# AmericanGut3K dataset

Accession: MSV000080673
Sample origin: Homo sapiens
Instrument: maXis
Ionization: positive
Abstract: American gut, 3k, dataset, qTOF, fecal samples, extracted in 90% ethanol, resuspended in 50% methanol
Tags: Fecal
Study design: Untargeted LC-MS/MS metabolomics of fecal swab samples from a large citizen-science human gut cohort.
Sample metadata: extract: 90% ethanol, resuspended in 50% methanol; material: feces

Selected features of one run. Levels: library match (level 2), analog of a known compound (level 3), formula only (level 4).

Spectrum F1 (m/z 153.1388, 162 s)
80.0500 15 C5H6N+ (C4H11N lost)
85.0300 5
86.0950 19
106.0261 5
107.0469 5
134.9394 5
136.1112 88 C9H14N+ (NH3 lost)
137.1162 12
148.0283 6
153.1385 100 C9H17N2+ (precursor)
Call: Composition C9H17N2+; not identified further. May be an in-source fragment.

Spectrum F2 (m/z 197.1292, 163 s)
80.0492 8 C5H6N+
84.0792 5
86.0949 9
87.1037 2
124.1089 3
136.1120 83 C9H14N+ (CH3NO2 lost)
137.1181 5
150.0516 2
153.1378 100 C9H17N2+ (CO2 lost)
154.1427 6
Call: Composition C10H17N2O2+; not identified further.

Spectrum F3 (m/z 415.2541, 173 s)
89.0594 97 C4H9O2+
90.0626 5
131.0708 6 C6H11O3+
133.0856 100 C6H13O3+
134.0874 8
177.1120 47 C8H17O4+
221.1393 15
327.1959 6
371.2323 12
415.2555 94 C18H39O10+ (precursor)
Call: Tentative composition C18H39O10+. May be an in-source fragment.

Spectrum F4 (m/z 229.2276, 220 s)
86.0962 21 C5H12N+
87.0991 1
103.1228 3 C5H15N2+
109.1004 1 C8H13+
127.1117 4 C8H15O+
128.1161 1
144.1381 1 C8H18NO+ (C5H11N lost)
212.2011 10 C13H26NO+ (NH3 lost)
213.2036 3
229.2279 100 C13H29N2O+ (precursor)
Call: Level 2: C13H28N2O | [M+H]+ | CCCCCCCC(=O)NCCCCCN

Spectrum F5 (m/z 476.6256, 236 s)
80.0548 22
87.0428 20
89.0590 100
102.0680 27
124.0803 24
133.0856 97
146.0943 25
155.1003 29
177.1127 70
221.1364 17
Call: No annotation.

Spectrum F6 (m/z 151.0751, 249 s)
81.0693 6 C6H9+ (C3H2O2 lost)
107.0862 46 C8H11+ (CO2 lost)
108.0900 16
119.0580 10
127.0371 9
131.9286 7
131.9730 6
133.0644 14 C9H9O+ (H2O lost)
134.0699 8
151.0749 100 C9H11O2+ (precursor)
Call: C9H11O2+; most likely C9H10O2 as [M+H]+. No structure assigned.
Ranked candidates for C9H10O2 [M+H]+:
- 3,5-dimethylbenzoic acid, Cc1cc(C)cc(C(=O)O)c1, p=0.18
- 3,4-Dimethylbenzoic acid, Cc1ccc(C(=O)O)cc1C, p=0.05
- 4-oxatetracyclo[4.3.1.01,8.03,10]decan-5-one, O=C1OC2CC34CC3CC1C24, p=0.03
- none of these, p=0.74

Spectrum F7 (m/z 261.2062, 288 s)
81.0696 11 C6H9+
83.0842 10
95.0848 20 C7H11+
109.1006 13 C8H13+
123.1167 7 C9H15+
165.1638 24 C12H21+ (C2H8O4 lost)
183.1747 100 C12H23O+ (C2H6O3 lost)
184.1786 9
189.1629 7 C14H21+ (H8O4 lost)
207.1729 6
Call: C14H29O4+; most likely C14H28O4 as [M+H]+. No structure assigned.
Ranked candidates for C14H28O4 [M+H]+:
- 3,11-dihydroxy-6,8-dimethyldodecanoic acid, CC(O)CCC(C)CC(C)CCC(O)CC(=O)O, p=0.17
- 3,14-dihydroxymyristic acid, O=C(O)CC(O)CCCCCCCCCCCO, p=0.07
- CCCCCCCCCC(O)CC(O)CC(=O)O (in silico), p=0.06
- Ipurolic acid, CCCC(O)CCCCCCCC(O)CC(=O)O, p=0.04
- 3,5-dihydroxy-6,8,8-trimethylundecanoic acid, CCCC(C)(C)CC(C)C(O)CC(O)CC(=O)O, p=0.03
- none of these, p=0.63

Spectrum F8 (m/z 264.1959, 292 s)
93.0700 2 C7H9+
121.0647 100 C8H9O+
122.0682 8
127.1109 3 C8H15O+
138.0912 54 C8H12NO+
139.0944 3
264.1960 89 C16H26NO2+ (precursor)
Call: Level 2: C16H25NO2 | [M+H]+ | CCCCCCCC(=O)NCCc1ccc(O)cc1

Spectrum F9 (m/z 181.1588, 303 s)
83.0851 10 C6H11+ (C6H10O lost)
93.0695 4 C7H9+ (C5H12O lost)
95.0846 5 C7H11+ (C5H10O lost)
97.1009 7 C7H13+ (C5H8O lost)
107.0860 8 C8H11+ (C4H10O lost)
121.1008 6 C9H13+ (C3H8O lost)
123.1134 4
135.1162 3 C10H15+ (C2H6O lost)
163.1479 34 C12H19+ (H2O lost)
181.1586 100 C12H21O+ (precursor)
Call: Composition C12H21O+; not identified further. May be an in-source fragment.

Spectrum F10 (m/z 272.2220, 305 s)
100.0754 100 C5H10NO+
101.0600 2
101.0785 4
118.0857 11 C5H12NO2+
155.1432 3
272.2222 16 C15H30NO3+ (precursor)
Call: C15H30NO3+; most likely C15H29NO3 as [M+H]+. No structure assigned.

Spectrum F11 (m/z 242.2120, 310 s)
95.0857 21 C7H11+
97.1010 15 C7H13+
109.0996 40
123.1161 27 C9H15+
179.1811 43
189.1641 46 C14H21+ (2 H2O + NH3 lost)
207.1744 100 C14H23O+ (H2O + NH3 lost)
208.1795 26
225.1852 48 C14H25O2+ (NH3 lost)
242.2150 25
Call: C14H28NO2+; most likely C14H24O2 as [M+NH4]+. No structure assigned.

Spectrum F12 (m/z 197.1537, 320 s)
81.0696 28 C6H9+
83.0859 29 C6H11+
95.0854 76 C7H11+
97.1010 31 C7H13+
119.0854 38 C9H11+ (C3H10O2 lost)
135.1175 29 C10H15+ (C2H6O2 lost)
137.1320 66 C10H17+ (C2H4O2 lost)
161.1333 100 C12H17+ (2 H2O lost)
179.1438 48 C12H19O+ (H2O lost)
197.1528 59 C12H21O2+ (precursor)
Call: Composition C12H21O2+; not identified further.

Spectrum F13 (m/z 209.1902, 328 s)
83.0844 7
93.0707 7 C7H9+
95.0850 11 C7H11+
109.1007 8 C8H13+
111.1163 9 C8H15+ (C6H10O lost)
121.1014 9 C9H13+ (C5H12O lost)
135.1160 14 C10H15+ (C4H10O lost)
191.1793 67 C14H23+ (H2O lost)
192.1829 7
209.1900 100 C14H25O+ (precursor)
Call: Composition C14H25O+; not identified further.

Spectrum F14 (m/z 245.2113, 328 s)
83.0847 16 C6H11+
107.0844 12
111.1164 14 C8H15+
135.1167 29
149.1306 20
153.1268 22
191.1792 80 C14H23+ (3 H2O lost)
209.1903 100 C14H25O+ (2 H2O lost)
227.2006 62 C14H27O2+ (H2O lost)
228.2046 20
Call: C14H29O3+; most likely C14H28O3 as [M+H]+. No structure assigned.
Ranked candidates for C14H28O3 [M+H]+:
- hydroxytetradecanoate, CCCCCCCCCCCC(O)CC(=O)O, p=0.13
- 5-hydroxy-tetradecanoic acid, CCCCCCCCCC(O)CCCC(=O)O, p=0.05
- 8-hydroxytetradecanoic acid, CCCCCCC(O)CCCCCCC(=O)O, p=0.03
- 7-Hydroxytetradecanoic Acid, CCCCCCCC(O)CCCCCC(=O)O, p=0.03
- none of these, p=0.76

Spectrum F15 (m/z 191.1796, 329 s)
79.0543 4 C6H7+
81.0698 4 C6H9+
93.0687 3
97.1031 3
107.0855 7 C8H11+ (C6H12 lost)
109.1006 9 C8H13+ (C6H10 lost)
121.1005 22 C9H13+ (C5H10 lost)
135.1166 32 C10H15+ (C4H8 lost)
149.1352 10
191.1799 100 C14H23+ (precursor)
Call: Composition C14H23+; not identified further. May be an in-source fragment.

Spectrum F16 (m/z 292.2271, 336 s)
121.0644 84 C8H9O+
122.0676 7
138.0909 44 C8H12NO+
139.0933 3
155.1439 4 C10H19O+
292.2274 100 C18H30NO2+ (precursor)
Call: Putatively N-[2-(4-hydroxyphenyl)ethyl]decanamide (C18H29NO2, [M+H]+): CCCCCCCCCC(=O)NCCc1ccc(O)cc1 No standard was run, so an isomer is possible.

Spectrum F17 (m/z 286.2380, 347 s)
85.0999 3
86.0962 64 C5H12N+
87.0988 3
95.0863 2
132.1018 100 C6H14NO2+
133.1066 11
155.1432 9 C10H19O+
240.2336 12
241.2325 4
268.2259 3
Call: Composition C16H32NO3+; not identified further. Likely class: Carboxylic acids and derivatives.

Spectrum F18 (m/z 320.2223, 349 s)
120.0809 75 C8H10N+ phenylalanine immonium
121.0846 6
137.1351 2
155.1427 2 C10H19O+
166.0868 100 C9H12NO2+
167.0899 13
274.2215 4
318.3008 3
320.2214 7 C19H30NO3+ (precursor)
Call: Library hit: Phe-C10:0; C19H29NO3; [M+H]+; CCCCCCCCCC(=O)NC(Cc1ccccc1)C(=O)O. Stereochemistry is not determined.

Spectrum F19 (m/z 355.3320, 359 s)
86.0964 20 C5H12N+
103.1233 6 C5H15N2+
127.1119 8 C8H15O+
144.1393 3
212.2005 35 C13H26NO+
213.2066 6
229.2278 93 C13H29N2O+
230.2307 13
355.3331 100 C21H43N2O2+ (precursor)
Call: C21H43N2O2+; most likely C21H42N2O2 as [M+H]+. No structure assigned.

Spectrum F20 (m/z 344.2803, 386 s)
76.0385 58 C2H6NO2+
79.0572 11
95.0849 24 C7H11+
121.1017 27 C9H13+
135.1167 11 C10H15+
151.1479 21 C11H19+
326.2684 100 C19H36NO3+ (H2O lost)
327.2804 35
342.3569 32
344.2794 19 C19H38NO4+ (precursor)
Call: Composition C19H38NO4+; not identified further.

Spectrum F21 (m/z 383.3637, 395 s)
86.0962 14 C5H12N+
103.1219 1
127.1113 1 C8H15O+
212.2007 10 C13H26NO+
229.2276 30 C13H29N2O+
230.2298 3
240.2324 10 C15H30NO+
257.2589 26 C15H33N2O+
258.2622 5
383.3635 100 C23H47N2O2+ (precursor)
Call: C23H47N2O2+; most likely C23H46N2O2 as [M+H]+. No structure assigned.
Ranked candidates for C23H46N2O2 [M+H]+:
- CCCCCCCCCC(=O)NCCCCCNC(=O)CCCCCCC (in silico), p=0.14
- none of these, p=0.86

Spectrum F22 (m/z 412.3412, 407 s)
86.0967 100 C5H12N+
132.1013 78 C6H14NO2+
133.1038 9
233.2247 13
299.2515 8
366.3370 66 C23H44NO2+ (CH2O2 lost)
367.3422 15
394.3324 28 C24H44NO3+ (H2O lost)
410.2589 11
412.3424 97 C24H46NO4+ (precursor)
Call: Composition C24H46NO4+; not identified further.

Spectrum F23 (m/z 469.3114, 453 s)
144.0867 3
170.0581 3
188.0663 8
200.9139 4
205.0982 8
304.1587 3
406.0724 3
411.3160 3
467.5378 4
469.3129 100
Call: No confident match or formula.

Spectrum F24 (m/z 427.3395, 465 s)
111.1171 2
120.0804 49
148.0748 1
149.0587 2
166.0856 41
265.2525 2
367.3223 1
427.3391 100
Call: Unknown.

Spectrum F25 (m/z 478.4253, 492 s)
98.9824 13
121.1011 9 C9H13+
264.2686 66 C18H34N+
265.2714 15
282.2790 11 C18H36NO+
283.2836 12
311.2954 100
312.3007 22
448.4155 9 C29H54NO2+ (CH2O lost)
478.4244 33 C30H56NO3+ (precursor)
Call: Lipid: Cer 18:1;O2/12:2 (C30H55NO3, [M+H]+). Double-bond positions are not determined.
